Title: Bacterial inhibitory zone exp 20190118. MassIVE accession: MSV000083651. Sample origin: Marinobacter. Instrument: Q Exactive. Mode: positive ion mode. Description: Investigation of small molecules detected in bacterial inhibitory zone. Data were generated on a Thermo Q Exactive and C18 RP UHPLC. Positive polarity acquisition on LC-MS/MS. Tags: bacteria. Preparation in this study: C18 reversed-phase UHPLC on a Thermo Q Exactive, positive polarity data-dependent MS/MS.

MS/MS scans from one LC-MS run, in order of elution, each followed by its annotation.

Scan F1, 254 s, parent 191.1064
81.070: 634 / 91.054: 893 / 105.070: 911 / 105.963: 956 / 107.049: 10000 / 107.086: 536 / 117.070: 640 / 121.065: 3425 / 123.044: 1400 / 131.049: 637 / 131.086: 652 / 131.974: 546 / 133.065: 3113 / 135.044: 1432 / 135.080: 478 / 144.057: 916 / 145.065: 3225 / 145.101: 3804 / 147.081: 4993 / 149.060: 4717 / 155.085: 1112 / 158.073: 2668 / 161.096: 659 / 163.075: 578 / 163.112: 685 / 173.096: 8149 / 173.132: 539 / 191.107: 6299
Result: Ion formula C12H15O2+; adduct and structure open. Confidence 1.00.
Fragment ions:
- 81.070: C6H9+
- 91.054: C7H7+
- 105.070: C8H9+ loss of C4H6O2
- 107.049: C7H7O+ loss of C5H8O
- 107.086: C8H11+ loss of C4H4O2
- 117.070: C9H9+ loss of C3H6O2
- 121.065: C8H9O+ loss of C4H6O
- 123.044: C7H7O2+ loss of C5H8
- 131.049: C9H7O+ loss of C3H8O
- 131.086: C10H11+ loss of C2H4O2
- 133.065: C9H9O+ loss of C3H6O
- 135.044: C8H7O2+ loss of C4H8
- 135.080: C9H11O+ loss of C3H4O
- 145.065: C10H9O+ loss of C2H6O
- 145.101: C11H13+ loss of CH2O2
- 147.081: C10H11O+ loss of C2H4O
- 149.060: C9H9O2+ loss of C3H6
- 155.085: C12H11+ loss of 2 H2O
- 158.073: C11H10O+•
- 161.096: C11H13O+ loss of CH2O
- 163.075: C10H11O2+ loss of C2H4
- 163.112: C11H15O+ loss of CO
- 173.096: C12H13O+ loss of H2O
- 191.107: C12H15O2+ (precursor)

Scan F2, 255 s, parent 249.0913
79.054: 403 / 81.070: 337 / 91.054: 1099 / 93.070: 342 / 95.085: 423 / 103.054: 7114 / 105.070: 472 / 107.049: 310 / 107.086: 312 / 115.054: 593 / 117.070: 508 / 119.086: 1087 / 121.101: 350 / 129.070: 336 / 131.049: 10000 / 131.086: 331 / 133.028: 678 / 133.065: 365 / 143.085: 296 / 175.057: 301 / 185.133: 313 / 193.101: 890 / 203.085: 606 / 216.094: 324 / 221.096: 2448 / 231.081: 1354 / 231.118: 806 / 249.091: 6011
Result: Ion formula C17H13O2+; adduct and structure open. Confidence 1.00.
Fragment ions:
- 79.054: C6H7+
- 91.054: C7H7+
- 103.054: C8H7+
- 115.054: C9H7+
- 117.070: C9H9+
- 131.049: C9H7O+
- 133.028: C8H5O2+
- 193.101: C15H13+ loss of C2O2
- 203.085: C16H11+ loss of CH2O2
- 221.096: C16H13O+ loss of CO
- 231.081: C17H11O+ loss of H2O
- 249.091: C17H13O2+ (precursor)

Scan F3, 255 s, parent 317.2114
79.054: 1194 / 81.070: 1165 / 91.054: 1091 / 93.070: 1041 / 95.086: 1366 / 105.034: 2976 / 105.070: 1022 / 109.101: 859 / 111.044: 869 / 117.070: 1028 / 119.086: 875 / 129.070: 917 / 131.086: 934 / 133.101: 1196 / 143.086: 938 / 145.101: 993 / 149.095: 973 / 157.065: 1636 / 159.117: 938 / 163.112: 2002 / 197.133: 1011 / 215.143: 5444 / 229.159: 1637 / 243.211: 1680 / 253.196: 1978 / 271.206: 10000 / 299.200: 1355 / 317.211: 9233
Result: Ion formula C20H29O3+; adduct and structure open. Confidence 1.00.
Fragment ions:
- 79.054: C6H7+
- 81.070: C6H9+
- 91.054: C7H7+
- 93.070: C7H9+
- 95.086: C7H11+
- 105.034: C7H5O+
- 105.070: C8H9+
- 109.101: C8H13+
- 111.044: C6H7O2+
- 117.070: C9H9+
- 119.086: C9H11+
- 129.070: C10H9+
- 131.086: C10H11+
- 133.101: C10H13+
- 143.086: C11H11+
- 145.101: C11H13+
- 149.095: C10H13O+
- 157.065: C11H9O+
- 159.117: C12H15+
- 163.112: C11H15O+
- 197.133: C15H17+
- 215.143: C15H19O+
- 229.159: C16H21O+ loss of C4H8O2
- 243.211: C18H27+ loss of C2H2O3
- 253.196: C19H25+ loss of CH2O2 + H2O
- 271.206: C19H27O+ loss of CH2O2
- 299.200: C20H27O2+ loss of H2O
- 317.211: C20H29O3+ (precursor)

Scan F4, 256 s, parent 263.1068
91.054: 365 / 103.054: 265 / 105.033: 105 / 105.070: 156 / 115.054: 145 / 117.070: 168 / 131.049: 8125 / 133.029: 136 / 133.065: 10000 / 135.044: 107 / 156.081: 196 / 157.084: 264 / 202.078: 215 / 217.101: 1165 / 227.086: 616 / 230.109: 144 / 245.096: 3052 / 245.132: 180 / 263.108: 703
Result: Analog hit: Enterolactone | O=C1OCC(Cc2cccc(O)c2)C1Cc1cccc(O)c1 | [M+H-H2O]+ | delta -18.0106 | -H2O. Ion formula C18H15O2+. The formula is firmer than the structure.
Fragment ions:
- 103.054: C8H7+
- 105.070: C8H9+
- 115.054: C9H7+
- 131.049: C9H7O+
- 133.065: C9H9O+
- 135.044: C8H7O2+
- 217.101: C17H13+ loss of CH2O2
- 227.086: C18H11+ loss of 2 H2O
- 245.096: C18H13O+ loss of H2O
- 263.108: C18H15O2+ (precursor)

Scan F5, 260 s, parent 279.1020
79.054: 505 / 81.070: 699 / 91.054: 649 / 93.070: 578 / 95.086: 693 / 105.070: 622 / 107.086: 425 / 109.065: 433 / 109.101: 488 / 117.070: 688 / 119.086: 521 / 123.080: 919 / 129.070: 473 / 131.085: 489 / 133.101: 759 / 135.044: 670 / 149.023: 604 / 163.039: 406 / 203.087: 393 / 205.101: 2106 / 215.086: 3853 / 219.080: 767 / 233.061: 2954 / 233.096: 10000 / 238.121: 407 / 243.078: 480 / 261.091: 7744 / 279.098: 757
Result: Ion formula C18H15O3+; adduct and structure open. Confidence 1.00.
Fragment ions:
- 79.054: C6H7+
- 81.070: C6H9+
- 91.054: C7H7+
- 93.070: C7H9+
- 105.070: C8H9+
- 109.065: C7H9O+
- 117.070: C9H9+
- 129.070: C10H9+
- 131.085: C10H11+
- 135.044: C8H7O2+
- 149.023: C8H5O3+
- 163.039: C9H7O3+
- 205.101: C16H13+ loss of C2H2O3
- 215.086: C17H11+ loss of CH2O2 + H2O
- 219.080: C16H11O+ loss of C2H4O2
- 233.061: C16H9O2+ loss of C2H6O
- 233.096: C17H13O+ loss of CH2O2
- 261.091: C18H13O2+ loss of H2O

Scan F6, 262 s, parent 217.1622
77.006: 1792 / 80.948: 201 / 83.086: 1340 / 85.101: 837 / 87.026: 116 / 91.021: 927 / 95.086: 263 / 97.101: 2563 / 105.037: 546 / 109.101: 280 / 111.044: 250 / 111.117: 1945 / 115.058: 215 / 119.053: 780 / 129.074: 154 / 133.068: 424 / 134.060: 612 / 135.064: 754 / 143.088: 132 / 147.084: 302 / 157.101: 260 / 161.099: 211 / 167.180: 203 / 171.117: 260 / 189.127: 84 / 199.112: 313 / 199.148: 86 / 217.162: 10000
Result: Ion C12H25OS+, likely [M+H]+ of C12H24OS; structure open. Confidence 0.95.
Fragment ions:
- 77.006: C2H5OS+
- 83.086: C6H11+
- 85.101: C6H13+
- 87.026: C4H7S+
- 91.021: C3H7OS+
- 95.086: C7H11+
- 97.101: C7H13+
- 105.037: C4H9OS+
- 109.101: C8H13+
- 111.117: C8H15+
- 115.058: C6H11S+
- 119.053: C5H11OS+ loss of C7H14
- 129.074: C7H13S+ loss of C5H12O
- 133.068: C6H13OS+ loss of C6H12
- 147.084: C7H15OS+ loss of C5H10
- 161.099: C8H17OS+ loss of C4H8
- 167.180: C12H23+ loss of H2OS
- 217.162: C12H25OS+ (precursor)

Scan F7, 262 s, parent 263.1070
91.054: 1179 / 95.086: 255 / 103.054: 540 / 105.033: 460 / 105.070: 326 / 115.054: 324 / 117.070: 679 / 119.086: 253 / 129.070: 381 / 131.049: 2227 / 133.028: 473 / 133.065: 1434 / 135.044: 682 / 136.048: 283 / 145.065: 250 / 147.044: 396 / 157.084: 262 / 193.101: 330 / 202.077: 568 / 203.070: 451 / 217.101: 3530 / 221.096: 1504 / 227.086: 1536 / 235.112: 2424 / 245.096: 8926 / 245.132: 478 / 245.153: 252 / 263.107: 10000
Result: Ion formula C18H15O2+; adduct and structure open. Confidence 1.00.
Fragment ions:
- 91.054: C7H7+
- 103.054: C8H7+
- 105.033: C7H5O+
- 117.070: C9H9+
- 129.070: C10H9+
- 131.049: C9H7O+
- 133.028: C8H5O2+
- 133.065: C9H9O+
- 135.044: C8H7O2+
- 147.044: C9H7O2+
- 217.101: C17H13+ loss of CH2O2
- 221.096: C16H13O+ loss of C2H2O
- 227.086: C18H11+ loss of 2 H2O
- 235.112: C17H15O+ loss of CO
- 245.096: C18H13O+ loss of H2O
- 263.107: C18H15O2+ (precursor)

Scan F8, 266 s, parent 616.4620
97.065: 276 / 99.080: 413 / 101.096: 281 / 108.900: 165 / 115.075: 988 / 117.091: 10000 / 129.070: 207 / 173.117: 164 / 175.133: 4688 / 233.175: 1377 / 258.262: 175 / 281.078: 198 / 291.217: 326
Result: [M+NH4]+ of C30H62O11: PPG (10), CC(O)COC(C)COC(C)COC(C)COC(C)COC(C)COC(C)COC(C)COC(C)COC(C)CO, or an isomer much like it. Class: Organooxygen compounds. Confidence 0.94.
Fragment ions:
- 99.080: C6H11O+
- 115.075: C6H11O2+
- 117.091: C6H13O2+
- 175.133: C9H19O3+
- 233.175: C12H25O4+
Candidates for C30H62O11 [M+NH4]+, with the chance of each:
- PPG (10), CC(O)COC(C)COC(C)COC(C)COC(C)COC(C)COC(C)COC(C)COC(C)COC(C)CO, p=48%
- CC(O)COC(C)COC(C)COC(C)COC(C)COCC(C)OCC(C)OCC(C)OCC(C)OCC(C)O, p=10%
- other, p=42%

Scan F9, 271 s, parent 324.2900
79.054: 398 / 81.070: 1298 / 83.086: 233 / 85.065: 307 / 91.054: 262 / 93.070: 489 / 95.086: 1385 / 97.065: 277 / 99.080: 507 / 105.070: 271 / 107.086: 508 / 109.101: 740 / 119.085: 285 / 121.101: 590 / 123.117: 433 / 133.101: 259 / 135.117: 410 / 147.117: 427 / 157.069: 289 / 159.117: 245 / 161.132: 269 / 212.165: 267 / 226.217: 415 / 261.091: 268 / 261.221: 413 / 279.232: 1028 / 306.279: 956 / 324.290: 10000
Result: Ion formula C20H38NO2+; adduct and structure open. Confidence 1.00.
Fragment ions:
- 79.054: C6H7+
- 81.070: C6H9+
- 83.086: C6H11+
- 85.065: C5H9O+
- 91.054: C7H7+
- 93.070: C7H9+
- 95.086: C7H11+
- 97.065: C6H9O+
- 99.080: C6H11O+
- 105.070: C8H9+
- 107.086: C8H11+
- 109.101: C8H13+
- 119.085: C9H11+
- 121.101: C9H13+
- 123.117: C9H15+
- 133.101: C10H13+
- 135.117: C10H15+
- 147.117: C11H15+
- 159.117: C12H15+
- 161.132: C12H17+
- 212.165: C12H22NO2+
- 226.217: C14H28NO+ loss of C6H10O
- 261.221: C18H29O+ loss of C2H9NO
- 279.232: C18H31O2+ loss of C2H7N
- 306.279: C20H36NO+ loss of H2O
- 324.290: C20H38NO2+ (precursor)

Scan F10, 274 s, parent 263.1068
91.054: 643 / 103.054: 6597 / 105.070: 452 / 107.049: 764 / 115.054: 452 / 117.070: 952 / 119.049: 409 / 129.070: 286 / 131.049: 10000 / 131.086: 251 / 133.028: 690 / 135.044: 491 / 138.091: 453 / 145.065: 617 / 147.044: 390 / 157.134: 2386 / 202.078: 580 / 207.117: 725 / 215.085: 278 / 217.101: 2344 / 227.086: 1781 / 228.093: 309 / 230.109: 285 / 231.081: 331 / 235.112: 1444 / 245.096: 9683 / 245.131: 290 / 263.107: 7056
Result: Ion formula C18H15O2+; adduct and structure open. Confidence 1.00.
Fragment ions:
- 91.054: C7H7+
- 103.054: C8H7+
- 105.070: C8H9+
- 107.049: C7H7O+
- 115.054: C9H7+
- 117.070: C9H9+
- 119.049: C8H7O+
- 131.049: C9H7O+
- 133.028: C8H5O2+
- 135.044: C8H7O2+
- 145.065: C10H9O+
- 207.117: C16H15+ loss of C2O2
- 217.101: C17H13+ loss of CH2O2
- 227.086: C18H11+ loss of 2 H2O
- 235.112: C17H15O+ loss of CO
- 245.096: C18H13O+ loss of H2O
- 263.107: C18H15O2+ (precursor)

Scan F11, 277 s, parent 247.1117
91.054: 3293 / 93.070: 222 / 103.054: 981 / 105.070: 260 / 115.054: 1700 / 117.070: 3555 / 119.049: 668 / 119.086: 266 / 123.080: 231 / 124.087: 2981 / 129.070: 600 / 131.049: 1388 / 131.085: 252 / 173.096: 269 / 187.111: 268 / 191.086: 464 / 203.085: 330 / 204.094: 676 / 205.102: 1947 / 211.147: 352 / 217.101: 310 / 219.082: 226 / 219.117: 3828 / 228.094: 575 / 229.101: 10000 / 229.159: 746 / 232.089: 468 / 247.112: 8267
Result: Ion formula C18H15O+; adduct and structure open. Confidence 1.00.
Fragment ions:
- 91.054: C7H7+
- 103.054: C8H7+
- 115.054: C9H7+
- 117.070: C9H9+
- 119.049: C8H7O+
- 129.070: C10H9+
- 131.049: C9H7O+
- 191.086: C15H11+ loss of C3H4O
- 205.102: C16H13+ loss of C2H2O
- 219.117: C17H15+ loss of CO
- 229.101: C18H13+ loss of H2O
- 247.112: C18H15O+ (precursor)

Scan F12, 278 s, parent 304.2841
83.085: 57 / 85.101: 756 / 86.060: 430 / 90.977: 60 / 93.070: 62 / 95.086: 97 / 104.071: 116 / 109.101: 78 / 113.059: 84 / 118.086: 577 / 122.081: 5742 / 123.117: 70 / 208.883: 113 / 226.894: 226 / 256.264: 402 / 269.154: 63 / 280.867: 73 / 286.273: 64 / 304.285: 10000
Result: Ion formula C17H38NO3+; adduct and structure open. Confidence 0.91.
Fragment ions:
- 85.101: C6H13+
- 86.060: C4H8NO+
- 118.086: C5H12NO2+
- 122.081: C4H12NO3+
- 256.264: C16H34NO+ loss of CH4O2
- 304.285: C17H38NO3+ (precursor)

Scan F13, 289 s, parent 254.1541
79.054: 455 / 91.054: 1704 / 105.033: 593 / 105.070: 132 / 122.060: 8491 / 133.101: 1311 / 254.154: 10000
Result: Ion formula C17H20NO+; adduct and structure open. Confidence 1.00.
Fragment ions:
- 79.054: C6H7+
- 91.054: C7H7+
- 105.033: C7H5O+
- 122.060: C7H8NO+
- 133.101: C10H13+
- 254.154: C17H20NO+ (precursor)

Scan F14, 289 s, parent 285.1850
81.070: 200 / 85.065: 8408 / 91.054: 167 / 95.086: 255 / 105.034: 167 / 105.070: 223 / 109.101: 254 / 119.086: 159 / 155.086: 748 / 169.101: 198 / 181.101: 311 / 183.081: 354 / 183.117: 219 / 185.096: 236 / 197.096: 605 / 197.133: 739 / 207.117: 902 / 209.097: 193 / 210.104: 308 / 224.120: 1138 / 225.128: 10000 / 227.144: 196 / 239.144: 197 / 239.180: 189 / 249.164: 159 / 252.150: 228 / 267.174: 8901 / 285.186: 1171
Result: Ion formula C19H25O2+; adduct and structure open. Confidence 1.00.
Fragment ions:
- 85.065: C5H9O+
- 155.086: C12H11+
- 197.096: C14H13O+ loss of C5H12O
- 197.133: C15H17+ loss of C4H8O2
- 207.117: C16H15+ loss of C3H10O2
- 224.120: C16H16O+•
- 225.128: C16H17O+ loss of C3H8O
- 267.174: C19H23O+ loss of H2O
- 285.186: C19H25O2+ (precursor)

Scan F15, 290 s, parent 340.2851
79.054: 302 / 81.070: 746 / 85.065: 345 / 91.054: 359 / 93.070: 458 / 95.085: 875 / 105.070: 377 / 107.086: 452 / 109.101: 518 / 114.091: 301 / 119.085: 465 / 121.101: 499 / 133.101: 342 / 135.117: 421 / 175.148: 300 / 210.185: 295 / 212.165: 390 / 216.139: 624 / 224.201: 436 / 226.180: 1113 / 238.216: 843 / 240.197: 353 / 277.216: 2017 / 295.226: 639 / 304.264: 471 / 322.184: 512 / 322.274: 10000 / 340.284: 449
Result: Ion formula C20H38NO3+; adduct and structure open. Confidence 1.00.
Fragment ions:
- 81.070: C6H9+
- 93.070: C7H9+
- 95.085: C7H11+
- 107.086: C8H11+
- 109.101: C8H13+
- 119.085: C9H11+
- 121.101: C9H13+
- 135.117: C10H15+
- 224.201: C14H26NO+
- 226.180: C13H24NO2+
- 238.216: C15H28NO+
- 277.216: C18H29O2+ loss of C2H9NO
- 295.226: C18H31O3+ loss of C2H7N
- 304.264: C20H34NO+ loss of 2 H2O
- 322.274: C20H36NO2+ loss of H2O
- 340.284: C20H38NO3+ (precursor)

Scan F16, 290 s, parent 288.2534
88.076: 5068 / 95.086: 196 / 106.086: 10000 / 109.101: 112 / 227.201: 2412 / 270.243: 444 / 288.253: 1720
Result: [M+H]+ of C16H33NO3: Lauryl diethanolamide, CCCCCCCCCCCC(=O)N(CCO)CCO, or an isomer much like it. Confidence 0.99.
Fragment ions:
- 88.076: C4H10NO+
- 106.086: C4H12NO2+
- 227.201: C14H27O2+ loss of C2H7NO
- 270.243: C16H32NO2+ loss of H2O
- 288.253: C16H34NO3+ (precursor)
Candidates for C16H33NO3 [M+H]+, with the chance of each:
- Lauryl diethanolamide, CCCCCCCCCCCC(=O)N(CCO)CCO, p=16%
- other, p=84%

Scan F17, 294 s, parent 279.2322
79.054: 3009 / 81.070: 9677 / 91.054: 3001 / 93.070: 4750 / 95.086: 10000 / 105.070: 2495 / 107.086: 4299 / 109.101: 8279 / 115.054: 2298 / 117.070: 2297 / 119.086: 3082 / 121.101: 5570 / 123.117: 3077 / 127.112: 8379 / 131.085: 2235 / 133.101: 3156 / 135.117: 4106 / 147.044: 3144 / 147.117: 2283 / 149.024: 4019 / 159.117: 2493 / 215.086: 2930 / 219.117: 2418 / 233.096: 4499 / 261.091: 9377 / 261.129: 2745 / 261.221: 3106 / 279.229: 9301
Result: Ion formula C18H31O2+; adduct and structure open. Confidence 1.00.
Fragment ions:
- 79.054: C6H7+
- 81.070: C6H9+
- 91.054: C7H7+
- 93.070: C7H9+
- 95.086: C7H11+
- 105.070: C8H9+
- 107.086: C8H11+
- 109.101: C8H13+
- 115.054: C9H7+
- 117.070: C9H9+
- 119.086: C9H11+
- 121.101: C9H13+
- 123.117: C9H15+
- 127.112: C8H15O+
- 131.085: C10H11+
- 133.101: C10H13+
- 135.117: C10H15+
- 147.117: C11H15+
- 261.221: C18H29O+ loss of H2O
- 279.229: C18H31O2+ (precursor)

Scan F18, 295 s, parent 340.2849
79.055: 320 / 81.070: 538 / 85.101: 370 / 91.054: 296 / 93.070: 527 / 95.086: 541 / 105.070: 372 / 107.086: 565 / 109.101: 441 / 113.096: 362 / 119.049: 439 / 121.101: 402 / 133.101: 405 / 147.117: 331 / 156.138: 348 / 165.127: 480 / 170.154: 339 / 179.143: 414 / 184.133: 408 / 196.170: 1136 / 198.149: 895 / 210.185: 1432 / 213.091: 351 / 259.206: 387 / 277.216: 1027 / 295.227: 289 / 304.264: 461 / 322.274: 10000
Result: Ion formula C20H38NO3+; adduct and structure open. Confidence 1.00.
Fragment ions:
- 81.070: C6H9+
- 93.070: C7H9+
- 95.086: C7H11+
- 107.086: C8H11+
- 109.101: C8H13+
- 119.049: C8H7O+
- 121.101: C9H13+
- 133.101: C10H13+
- 165.127: C11H17O+
- 179.143: C12H19O+
- 184.133: C10H18NO2+
- 196.170: C12H22NO+
- 198.149: C11H20NO2+
- 210.185: C13H24NO+
- 277.216: C18H29O2+ loss of C2H9NO
- 304.264: C20H34NO+ loss of 2 H2O
- 322.274: C20H36NO2+ loss of H2O

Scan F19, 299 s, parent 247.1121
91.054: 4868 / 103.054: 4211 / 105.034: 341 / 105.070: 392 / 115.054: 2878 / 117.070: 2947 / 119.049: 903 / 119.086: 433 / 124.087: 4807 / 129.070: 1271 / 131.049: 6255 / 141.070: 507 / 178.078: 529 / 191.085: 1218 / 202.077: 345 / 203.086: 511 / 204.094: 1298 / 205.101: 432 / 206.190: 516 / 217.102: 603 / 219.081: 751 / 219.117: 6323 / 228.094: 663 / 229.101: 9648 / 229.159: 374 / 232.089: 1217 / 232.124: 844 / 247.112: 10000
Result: Ion formula C18H15O+; adduct and structure open. Confidence 1.00.
Fragment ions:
- 91.054: C7H7+
- 103.054: C8H7+
- 105.070: C8H9+
- 115.054: C9H7+
- 117.070: C9H9+
- 119.049: C8H7O+
- 129.070: C10H9+
- 131.049: C9H7O+
- 141.070: C11H9+
- 191.085: C15H11+ loss of C3H4O
- 203.086: C16H11+ loss of C2H4O
- 204.094: C16H12+•
- 205.101: C16H13+ loss of C2H2O
- 217.102: C17H13+ loss of CH2O
- 219.081: C16H11O+ loss of C2H4
- 219.117: C17H15+ loss of CO
- 229.101: C18H13+ loss of H2O
- 232.089: C17H12O+•
- 247.112: C18H15O+ (precursor)

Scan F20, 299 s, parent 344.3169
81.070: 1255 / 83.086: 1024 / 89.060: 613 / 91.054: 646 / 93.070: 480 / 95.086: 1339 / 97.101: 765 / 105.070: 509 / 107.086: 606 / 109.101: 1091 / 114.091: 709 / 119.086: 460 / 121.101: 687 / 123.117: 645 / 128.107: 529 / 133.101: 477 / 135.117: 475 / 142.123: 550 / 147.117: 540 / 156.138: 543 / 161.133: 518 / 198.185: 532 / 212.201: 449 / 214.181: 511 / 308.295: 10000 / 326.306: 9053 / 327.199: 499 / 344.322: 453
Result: Ion C20H42NO3+, likely [M+H]+ of C20H41NO3; structure open. Confidence 0.97.
Fragment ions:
- 81.070: C6H9+
- 83.086: C6H11+
- 91.054: C7H7+
- 93.070: C7H9+
- 95.086: C7H11+
- 97.101: C7H13+
- 105.070: C8H9+
- 107.086: C8H11+
- 109.101: C8H13+
- 114.091: C6H12NO+
- 119.086: C9H11+
- 121.101: C9H13+
- 123.117: C9H15+
- 128.107: C7H14NO+
- 133.101: C10H13+
- 135.117: C10H15+
- 142.123: C8H16NO+
- 147.117: C11H15+
- 156.138: C9H18NO+
- 161.133: C12H17+
- 198.185: C12H24NO+
- 212.201: C13H26NO+
- 214.181: C12H24NO2+
- 308.295: C20H38NO+ loss of 2 H2O
- 326.306: C20H40NO2+ loss of H2O

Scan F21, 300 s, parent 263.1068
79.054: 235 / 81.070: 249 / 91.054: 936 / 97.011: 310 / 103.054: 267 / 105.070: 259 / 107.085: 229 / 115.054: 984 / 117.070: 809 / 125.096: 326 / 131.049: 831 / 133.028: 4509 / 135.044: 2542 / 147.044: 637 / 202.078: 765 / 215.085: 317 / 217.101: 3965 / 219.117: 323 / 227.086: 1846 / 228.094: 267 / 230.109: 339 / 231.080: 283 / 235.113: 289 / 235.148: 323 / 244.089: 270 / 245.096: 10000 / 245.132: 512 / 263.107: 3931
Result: Ion formula C18H15O2+; adduct and structure open. Confidence 1.00.
Fragment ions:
- 91.054: C7H7+
- 115.054: C9H7+
- 117.070: C9H9+
- 131.049: C9H7O+
- 133.028: C8H5O2+
- 135.044: C8H7O2+
- 147.044: C9H7O2+
- 217.101: C17H13+ loss of CH2O2
- 227.086: C18H11+ loss of 2 H2O
- 245.096: C18H13O+ loss of H2O
- 263.107: C18H15O2+ (precursor)

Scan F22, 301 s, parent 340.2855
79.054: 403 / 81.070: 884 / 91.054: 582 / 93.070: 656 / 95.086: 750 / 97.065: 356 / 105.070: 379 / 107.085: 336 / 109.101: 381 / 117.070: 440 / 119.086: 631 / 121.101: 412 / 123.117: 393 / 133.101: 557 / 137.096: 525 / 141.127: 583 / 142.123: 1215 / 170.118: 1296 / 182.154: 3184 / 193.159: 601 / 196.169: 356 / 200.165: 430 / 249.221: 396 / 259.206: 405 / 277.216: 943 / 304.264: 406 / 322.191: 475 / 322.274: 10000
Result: Ion C20H38NO3+, likely [M+H]+ of C20H37NO3; structure open. Confidence 0.85.
Fragment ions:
- 79.054: C6H7+
- 81.070: C6H9+
- 91.054: C7H7+
- 93.070: C7H9+
- 95.086: C7H11+
- 117.070: C9H9+
- 119.086: C9H11+
- 121.101: C9H13+
- 133.101: C10H13+
- 137.096: C9H13O+
- 141.127: C9H17O+
- 142.123: C8H16NO+
- 170.118: C9H16NO2+
- 182.154: C11H20NO+
- 193.159: C13H21O+
- 200.165: C11H22NO2+
- 259.206: C18H27O+ loss of C2H11NO2
- 277.216: C18H29O2+ loss of C2H9NO
- 304.264: C20H34NO+ loss of 2 H2O
- 322.274: C20H36NO2+ loss of H2O
